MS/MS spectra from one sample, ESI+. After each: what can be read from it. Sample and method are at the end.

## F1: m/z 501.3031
86.097 | 42 [C5H12N+]
129.102 | 13 [C6H13N2O+]
154.098 | 55 [C7H12N3O+]
155.082 | 47 [C7H11N2O2+]
157.133 | 25 [C8H17N2O+]
172.109 | 76
182.093 | 53 [C8H12N3O2+]
183.078 | 18
185.129 | 15
200.103 | 95 [C8H14N3O3+]
231.170 | 23 [C11H23N2O3+]
253.130 | 66 [C13H19NO4+•]
254.113 | 48 [C11H16N3O4+]
271.140 | 100 [C11H19N4O4+]
272.143 | 20
366.213 | 14 [C17H28N5O4+ (loss of C5H13NO3)]
384.225 | 18
483.291 | 20 [C22H39N6O6+ (loss of H2O)]
Best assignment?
Likely formula C22H40N6O7 ([M+H]+, ion C22H41N6O7+). RT = 165 s

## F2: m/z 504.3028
86.097 | 15 [C5H12N+]
120.065 | 8 [C4H10NO3+]
145.095 | 18
155.082 | 10 [C7H11N2O2+]
171.109 | 7
173.092 | 43 [C7H13N2O3+]
185.091 | 16 [C8H13N2O3+]
185.164 | 100 [C10H21N2O+]
186.168 | 10
203.100 | 9
213.159 | 68 [C11H21N2O2+]
214.164 | 7
221.113 | 30 [C8H17N2O5+]
231.099 | 8
256.128 | 17 [C11H18N3O4+]
274.141 | 40
284.197 | 19 [C14H26N3O3+]
292.155 | 6
What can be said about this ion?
Likely formula C22H41N5O8 ([M+H]+, ion C22H42N5O8+). Likely class: Carboxylic acids and derivatives. RT = 84 s

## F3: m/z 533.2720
99.056 | 37 [C4H7N2O+]
130.065 | 100 [C9H8N+]
132.081 | 22 [C9H10N+]
141.103 | 18 [C7H13N2O+]
159.092 | 36 [C10H11N2+]
159.113 | 85 [C7H15N2O2+]
185.110 | 15
187.087 | 81 [C11H11N2O+]
187.108 | 49 [C8H15N2O3+]
210.089 | 17
216.095 | 19
228.097 | 23 [C9H14N3O4+]
230.128 | 80 [C13H16N3O+]
258.122 | 70
259.125 | 14
327.146 | 37
328.150 | 16
345.156 | 27 [C17H21N4O4+ (loss of C8H16N2O3)]
Best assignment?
Likely formula C25H36N6O7 ([M+H]+, ion C25H37N6O7+). Likely class: Polypeptides. RT = 183 s.
Ranked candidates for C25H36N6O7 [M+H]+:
CC(N)C(=O)NC(Cc1c[nH]c2ccccc12)C(=O)NC(CO)C(=O)NC(C(=O)NC(C)C(=O)O)C(C)C (in silico): 0.20
other: 0.80

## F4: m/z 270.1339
91.055 | 3
93.070 | 12 [C7H9+ (loss of C6H11NO5)]
103.055 | 10 [C8H7+ (loss of C5H13NO5)]
121.065 | 100 [C8H9O+ (loss of C5H11NO4)]
122.069 | 8
123.043 | 2
132.065 | 9 [C5H10NO3+ (loss of C8H10O2)]
136.074 | 2
137.046 | 9
145.068 | 2
152.056 | 3
198.979 | 3
216.991 | 3
252.124 | 15
253.123 | 2
Annotation?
Composition C13H20NO5+; not identified further. Likely class: Phenols. RT = 23 s

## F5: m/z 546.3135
72.082 | 9 [C4H10N+]
86.097 | 19 [C5H12N+]
102.054 | 4 [C4H8NO2+]
106.049 | 12 [C3H8NO3+]
183.113 | 26 [C9H15N2O2+]
185.165 | 100 [C10H21N2O+]
186.168 | 11
201.124 | 43 [C9H17N2O3+]
202.127 | 7
205.117 | 8
211.107 | 10 [C10H15N2O3+]
213.159 | 85 [C11H21N2O2+]
214.162 | 9
229.118 | 35 [C10H17N2O4+]
316.147 | 4
334.155 | 6 [C8H24N5O9+]
342.202 | 44 [C16H28N3O5+]
343.204 | 8
What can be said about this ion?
Likely formula C24H43N5O9 ([M+H]+, ion C24H44N5O9+). RT = 153 s

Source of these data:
Sample origin: Acinonyx jubatus
MS platform: maXis
Material: feces
Method: C18 UHPLC, maXis Q-TOF, positive mode
Treatment: beef-only diet
Extract: 50% methanol
Project: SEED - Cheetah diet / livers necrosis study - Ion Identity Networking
